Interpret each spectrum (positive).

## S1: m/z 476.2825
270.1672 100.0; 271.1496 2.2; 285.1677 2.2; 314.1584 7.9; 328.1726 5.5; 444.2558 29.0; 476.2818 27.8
Unknown. Eluted at 12.5 min.

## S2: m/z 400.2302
185.1146 40.0 [C8H18NaO3+]; 195.0990 24.7 [C9H16NaO3+]; 214.1047 2.5; 228.1204 100.0 [C9H19NNaO4+]; 368.2036 4.4 [C17H31NNaO6+]; 382.2196 14.4 [C18H33NNaO6+]; 400.2318 3.6 [precursor]
C18H35NNaO7+; most likely C18H35NO7 as [M+Na]+. No structure assigned. Eluted at 12.6 min.

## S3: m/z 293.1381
149.0231 33.9 [C8H5O3+]; 167.0332 6.0 [C8H7O4+]; 189.0543 30.8 [C11H9O3+]; 207.0652 3.5; 235.0961 2.3; 253.1066 100.0 [C13H17O5+]; 293.1378 34.5 [precursor]
Best ion formula, uncertain: C16H21O5+. Eluted at 12.7 min.

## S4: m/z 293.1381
149.0230 38.0 [C8H5O3+]; 167.0336 6.6 [C8H7O4+]; 189.0543 27.3 [C11H9O3+]; 207.0644 3.7; 235.0953 2.6; 253.1066 100.0 [C13H17O5+]; 293.1377 30.9 [precursor]
Best ion formula, uncertain: C16H21O5+. Eluted at 13.0 min.

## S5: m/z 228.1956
67.0538 13.9 [C5H7+]; 69.0695 10.4 [C5H9+]; 81.0695 33.4 [C6H9+]; 83.0851 30.6 [C6H11+]; 95.0851 100.0 [C7H11+]; 97.1008 23.0 [C7H13+]; 109.1007 70.5 [C8H13+]; 119.0853 13.9 [C9H11+]; 123.1164 11.0 [C9H15+]; 133.1007 19.4 [C10H13+]; 151.1474 10.2 [C11H19+]; 175.1477 48.9 [C13H19+]; 193.1580 15.5 [C13H21O+]; 210.1846 46.8 [C13H24NO+]
The ion is C13H26NO2+. Likely class: Fatty Acyls. Eluted at 13.1 min.

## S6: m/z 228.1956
67.0539 13.1 [C5H7+]; 81.0696 34.6 [C6H9+]; 83.0852 36.7 [C6H11+]; 93.0697 11.7 [C7H9+]; 95.0852 100.0 [C7H11+]; 97.1009 25.9 [C7H13+]; 109.1009 71.0 [C8H13+]; 119.0854 17.2 [C9H11+]; 123.1165 13.4 [C9H15+]; 133.1011 19.6 [C10H13+]; 175.1480 48.0 [C13H19+]; 193.1586 14.8 [C13H21O+]; 210.1850 41.3 [C13H24NO+]; 228.1944 11.2 [precursor]
The ion is C13H26NO2+. Likely class: Fatty Acyls. Eluted at 13.1 min.

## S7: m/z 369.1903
59.0488 29.1 [C3H7O+]; 79.0541 2.8; 117.0911 3.0; 149.0230 60.5 [C8H5O3+]; 167.0336 40.9 [C8H7O4+]; 185.0438 6.6 [C8H9O5+]; 189.0542 17.4 [C11H9O3+]; 207.0646 13.9 [C11H11O4+]; 235.0953 5.4 [C13H15O4+]; 253.1066 100.0 [C13H17O5+]; 293.1377 85.2 [C16H21O5+]; 327.0766 10.4
Best ion formula, uncertain: C19H29O7+. Eluted at 13.2 min.

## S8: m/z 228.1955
67.0538 14.6 [C5H7+]; 81.0695 40.6 [C6H9+]; 83.0851 35.1 [C6H11+]; 93.0695 11.9 [C7H9+]; 95.0851 100.0 [C7H11+]; 97.1008 28.4 [C7H13+]; 109.1008 77.1 [C8H13+]; 123.1164 14.1 [C9H15+]; 133.1008 19.5 [C10H13+]; 147.1165 13.3 [C11H15+]; 151.1482 12.0 [C11H19+]; 175.1477 52.6 [C13H19+]; 193.1583 17.6 [C13H21O+]; 210.1848 50.5 [C13H24NO+]
The ion is C13H26NO2+. Likely class: Fatty Acyls. Eluted at 13.2 min.

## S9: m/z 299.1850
57.0696 4.7 [C4H9+]; 97.1007 4.1 [C7H13+]; 111.0800 10.4 [C7H11O+]; 125.0593 17.1 [C7H9O2+]; 135.0800 6.8 [C9H11O+]; 139.0750 100.0 [C8H11O2+]; 143.0334 3.8; 163.0753 5.5 [C10H11O2+]; 169.0490 4.1 [C8H9O4+]; 181.0855 7.1 [C10H13O3+]; 195.1375 35.1 [C12H19O2+]; 255.1577 6.6 [C14H23O4+]; 281.1740 24.7 [C16H25O4+]; 299.1848 4.7 [precursor]
The ion is C16H27O5+. Eluted at 13.4 min.

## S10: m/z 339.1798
69.0696 5.7 [C5H9+]; 79.0539 6.3 [C6H7+]; 123.0438 2.8; 149.0231 56.8 [C8H5O3+]; 167.0336 74.6 [C8H7O4+]; 185.0442 10.7 [C8H9O5+]; 235.0962 3.9; 253.1067 100.0 [C13H17O5+]; 339.1802 2.5 [precursor]
The ion is C18H27O6+. Likely class: Benzene and substituted derivatives. Eluted at 13.9 min.

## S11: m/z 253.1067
69.0699 8.4 [C5H9+]; 79.0539 24.0 [C6H7+]; 105.0332 6.8 [C7H5O+]; 123.1175 4.7 [C9H15+]; 133.1008 4.3 [C10H13+]; 149.0230 100.0 [C8H5O3+]; 167.0334 97.7 [C8H7O4+]; 180.1581 6.1; 185.0442 11.1 [C8H9O5+]; 208.0959 18.3; 211.0783 14.3; 211.1113 6.6; 225.1268 9.1; 235.1114 9.9
C13H17O5+; most likely C13H16O5 as [M+H]+. No structure assigned. Likely class: Benzene and substituted derivatives. Eluted at 13.9 min.
Chance of each structure for C13H16O5 [M+H]+: 4-(5-hydroxypentoxycarbonyl)benzoic acid, O=C(O)c1ccc(C(=O)OCCCCCO)cc1, p=18% | not listed, p=82%

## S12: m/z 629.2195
121.0336 2.7; 147.8962 3.0; 149.0221 4.8 [C8H5O3+]; 169.9664 2.7; 207.0648 3.9; 214.1022 2.8; 277.0678 58.0 [C12H14NaO6+]; 294.8899 2.6; 296.0655 2.9; 312.2886 2.9; 375.1409 100.0 [C18H24NaO7+]; 513.1328 6.6; 541.1656 3.7; 629.2198 56.6 [precursor]
C30H38NaO13+; most likely C30H38O13 as [M+Na]+. No structure assigned. Eluted at 14.0 min.

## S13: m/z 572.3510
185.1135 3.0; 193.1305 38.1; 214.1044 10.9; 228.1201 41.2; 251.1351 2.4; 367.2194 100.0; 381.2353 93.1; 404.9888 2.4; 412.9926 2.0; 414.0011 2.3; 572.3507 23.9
No confident match or formula. Eluted at 14.0 min.

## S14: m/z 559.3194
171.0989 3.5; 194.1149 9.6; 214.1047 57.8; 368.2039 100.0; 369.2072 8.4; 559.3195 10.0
No confident match or formula. Eluted at 14.0 min.

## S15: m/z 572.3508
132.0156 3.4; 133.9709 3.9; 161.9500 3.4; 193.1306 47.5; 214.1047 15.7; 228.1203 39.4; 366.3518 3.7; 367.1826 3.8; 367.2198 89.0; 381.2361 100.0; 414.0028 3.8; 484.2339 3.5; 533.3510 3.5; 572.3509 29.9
No confident match or formula. Eluted at 14.0 min.

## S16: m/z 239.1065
89.0594 3.0; 147.0438 63.7 [C9H7O2+]; 180.0921 2.0; 185.2063 1.5; 189.2410 1.4; 193.1004 1.9; 195.1156 3.4 [C15H15+]; 197.0957 2.4; 197.1321 2.4; 211.1111 2.3; 221.0958 39.6 [C16H13O+]; 222.1035 9.5 [C16H14O+•]; 224.0829 61.9 [C15H12O2+•]; 239.1062 100.0 [precursor]
C16H15O2+; most likely C16H14O2 as [M+H]+. No structure assigned. Eluted at 14.1 min.

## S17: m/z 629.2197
149.0235 2.1; 207.0650 2.1; 277.0680 18.8 [C12H14NaO6+]; 375.1408 30.5 [C18H24NaO7+]; 376.1443 4.0; 438.2460 2.7; 513.1358 100.0 [C24H26NaO11+]; 514.1404 13.7; 541.1659 3.0; 629.2188 52.2 [precursor]
C30H38NaO13+; most likely C30H38O13 as [M+Na]+. No structure assigned. Eluted at 14.1 min.

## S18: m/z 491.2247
109.9707 0.6; 127.0725 2.3 [C5H12NaO2+]; 270.1676 1.9; 279.7704 0.6; 319.0788 1.6 [C14H16NaO7+]; 328.1736 1.0; 405.1519 18.2 [C19H26NaO8+]; 452.0288 0.6; 458.2726 8.5; 459.2776 3.2; 485.0797 0.5; 491.2249 100.0 [precursor]
C24H36NaO9+; most likely C24H36O9 as [M+Na]+. No structure assigned. Likely class: Benzene and substituted derivatives. Eluted at 14.3 min.

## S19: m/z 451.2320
69.0696 22.7 [C5H9+]; 87.0801 10.1 [C5H11O+]; 175.0023 10.4; 193.0128 100.0 [C9H5O5+]; 211.0233 5.9 [C9H7O6+]; 243.0646 8.1 [C14H11O4+]; 261.0753 12.6 [C14H13O5+]; 279.0866 3.3; 365.1589 18.8 [C19H25O7+]; 451.2283 3.6 [precursor]
Best ion formula, uncertain: C24H35O8+. Eluted at 14.3 min.

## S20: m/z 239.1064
89.0589 1.5; 133.0281 34.3 [C8H5O2+]; 147.0438 67.2 [C9H7O2+]; 161.0598 3.0 [C10H9O2+]; 180.0935 2.9; 193.0998 1.8; 195.1162 4.7 [C15H15+]; 210.0670 5.5; 221.0957 51.0 [C16H13O+]; 222.1035 9.7 [C16H14O+•]; 224.0827 74.1 [C15H12O2+•]; 239.1049 100.0 [precursor]
The ion is C16H15O2+. Likely class: Benzofurans. Eluted at 14.3 min.

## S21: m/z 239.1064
133.0282 46.8 [C8H5O2+]; 147.0439 55.1 [C9H7O2+]; 161.0596 5.3 [C10H9O2+]; 180.0936 3.2; 193.1014 2.3; 195.1165 3.0 [C15H15+]; 210.0674 7.0; 221.0959 47.9 [C16H13O+]; 222.1036 9.3 [C16H14O+•]; 224.0829 73.8 [C15H12O2+•]; 239.1058 100.0 [precursor]
The ion is C16H15O2+. Likely class: Benzofurans. Eluted at 14.3 min.

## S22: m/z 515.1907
69.0698 5.2 [C5H9+]; 149.0232 89.8 [C8H5O3+]; 175.0392 7.3 [C10H7O3+]; 189.0547 4.1 [C11H9O3+]; 193.0494 70.8 [C10H9O4+]; 199.0751 5.6 [C13H11O2+]; 217.0857 17.6 [C13H13O3+]; 219.0659 3.7; 237.0758 9.1 [C12H13O5+]; 261.1131 5.3; 341.0655 61.7 [C18H13O7+]; 359.0760 48.4 [C18H15O8+]; 385.0916 100.0 [C20H17O8+]; 429.1177 47.1 [C22H21O9+]
Best ion formula, uncertain: C27H31O10+. Eluted at 14.5 min.

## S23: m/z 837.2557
129.0516 6.2 [C4H10NaO3+]; 277.0681 13.9 [C12H14NaO6+]; 347.1094 21.0 [C16H20NaO7+]; 365.1198 100.0 [C16H22NaO8+]; 366.1237 2.8; 513.1362 13.3 [C24H26NaO11+]; 583.1769 14.8 [C28H32NaO12+]; 601.1880 18.6 [C28H34NaO13+]; 837.2548 13.0 [precursor]
C40H46NaO18+; most likely C40H46O18 as [M+Na]+. No structure assigned. Eluted at 14.7 min.
Chance of each structure for C40H46O18 [M+Na]+: O=C(OCCOCCO)c1ccccc1C(=O)OCCOCCOC(=O)c1ccccc1C(=O)OCCOCCOC(=O)c1ccccc1C(=O)OCCOCCO (in silico), p=14% | COCC(O)COC(=O)c1ccccc1C(=O)OCCOCCOC(=O)c1ccccc1C(=O)OCCOCCOC(=O)c1ccccc1C(=O)OCC(O)COC (in silico), p=4% | not listed, p=82%

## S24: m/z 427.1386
69.0696 13.3 [C5H9+]; 149.0230 100.0 [C8H5O3+]; 193.0491 73.9 [C10H9O4+]; 199.0751 4.9 [C13H11O2+]; 217.0854 42.9 [C13H13O3+]; 235.0960 2.3; 261.1119 12.3 [C15H17O4+]; 341.0649 65.6 [C18H13O7+]; 359.0754 62.2 [C18H15O8+]; 383.1115 2.0; 427.1376 37.7 [precursor]
Best ion formula, uncertain: C23H23O8+. Eluted at 14.8 min.

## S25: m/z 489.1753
69.0696 7.5 [C5H9+]; 149.0232 100.0 [C8H5O3+]; 193.0494 33.2 [C10H9O4+]; 199.0752 3.7; 217.0858 20.0 [C13H13O3+]; 235.0963 18.9 [C13H15O4+]; 255.0863 8.2 [C12H15O6+]; 261.1121 5.5 [C15H17O4+]; 279.1226 2.8; 323.1488 4.4 [C17H23O6+]; 341.0656 16.2 [C18H13O7+]; 359.0757 4.7 [C18H15O8+]; 385.0916 5.0 [C20H17O8+]; 427.1382 10.0 [C23H23O8+]
The ion is C25H29O10+. Eluted at 14.9 min.

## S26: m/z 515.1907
69.0696 2.6; 149.0231 100.0 [C8H5O3+]; 193.0493 30.9 [C10H9O4+]; 217.0857 22.5 [C13H13O3+]; 261.1119 7.1 [C15H17O4+]; 341.0650 10.7 [C18H13O7+]; 359.0755 6.9 [C18H15O8+]; 385.0906 2.3; 427.1387 5.5 [C23H23O8+]
Best ion formula, uncertain: C27H31O10+. Eluted at 14.9 min.

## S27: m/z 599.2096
149.0231 2.4 [C8H5O3+]; 193.0492 8.6 [C10H9O4+]; 214.1055 2.5; 217.0852 7.1 [C13H13O3+]; 255.0859 7.3 [C12H15O6+]; 261.1119 1.9 [C15H17O4+]; 277.0677 6.5 [C12H14NaO6+]; 323.1483 17.2 [C17H23O6+]; 324.1525 2.5; 345.1309 6.5 [C17H22NaO6+]; 408.2386 1.9; 511.1560 6.9 [C25H28NaO10+]; 512.1616 2.0; 599.2083 100.0 [precursor]
C29H36NaO12+; most likely C29H36O12 as [M+Na]+. No structure assigned. Eluted at 15.0 min.
Chance of each structure for C29H36O12 [M+Na]+: CC(C)(COC(=O)c1ccc(C(=O)OCCOCCO)cc1)COC(=O)c1ccc(C(=O)OCCOCCO)cc1 (in silico), p=16% | not listed, p=84%

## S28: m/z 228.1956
67.0540 14.5 [C5H7+]; 69.0697 9.9 [C5H9+]; 81.0696 35.3 [C6H9+]; 83.0853 37.0 [C6H11+]; 95.0853 100.0 [C7H11+]; 97.1009 24.6 [C7H13+]; 109.1009 75.9 [C8H13+]; 119.0853 13.6 [C9H11+]; 123.1167 13.0 [C9H15+]; 133.1010 19.6 [C10H13+]; 147.1167 10.9 [C11H15+]; 175.1480 55.5 [C13H19+]; 193.1585 16.8 [C13H21O+]; 210.1851 33.6 [C13H24NO+]
The ion is C13H26NO2+. Likely class: Fatty Acyls. Eluted at 15.3 min.

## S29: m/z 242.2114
71.0488 9.7 [C4H7O+]; 81.0695 11.1 [C6H9+]; 83.0852 9.0 [C6H11+]; 93.0696 6.5 [C7H9+]; 95.0852 19.5 [C7H11+]; 109.1008 16.0 [C8H13+]; 119.0853 6.7 [C9H11+]; 133.1009 9.7 [C10H13+]; 175.1479 14.0 [C13H19+]; 192.1746 5.2 [C13H22N+]; 193.1583 5.3 [C13H21O+]; 210.1849 30.2 [C13H24NO+]; 225.1845 15.7 [C14H25O2+]; 242.2111 100.0 [precursor]
The ion is C14H28NO2+. Eluted at 15.3 min.

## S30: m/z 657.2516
171.0055 3.5; 277.0682 9.0 [C12H14NaO6+]; 295.1177 2.9; 305.1017 9.8 [C16H17O6+]; 318.2449 2.3; 375.1416 12.2 [C18H24NaO7+]; 403.1719 9.9 [C20H28NaO7+]; 541.1669 100.0 [C26H30NaO11+]; 542.1696 4.9; 657.2501 47.7 [precursor]
C32H42NaO13+; most likely C32H42O13 as [M+Na]+. No structure assigned. Eluted at 15.3 min.

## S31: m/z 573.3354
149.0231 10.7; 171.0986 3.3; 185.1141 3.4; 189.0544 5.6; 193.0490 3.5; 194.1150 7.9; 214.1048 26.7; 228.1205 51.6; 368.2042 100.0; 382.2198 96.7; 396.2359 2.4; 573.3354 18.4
No confident match or formula. Eluted at 15.5 min.

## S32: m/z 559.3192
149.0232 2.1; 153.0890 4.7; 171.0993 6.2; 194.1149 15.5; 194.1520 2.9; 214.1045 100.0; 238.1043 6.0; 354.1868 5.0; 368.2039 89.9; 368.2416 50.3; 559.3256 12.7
Unknown. Eluted at 15.5 min.

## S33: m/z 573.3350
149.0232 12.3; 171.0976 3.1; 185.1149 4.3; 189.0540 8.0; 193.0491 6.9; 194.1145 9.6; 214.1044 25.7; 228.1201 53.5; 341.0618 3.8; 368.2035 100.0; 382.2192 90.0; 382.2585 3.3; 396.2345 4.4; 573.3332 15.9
Unassigned. Eluted at 15.6 min.

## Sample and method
Mass spectrometer: Q Exactive
Sample: run type: blank
Data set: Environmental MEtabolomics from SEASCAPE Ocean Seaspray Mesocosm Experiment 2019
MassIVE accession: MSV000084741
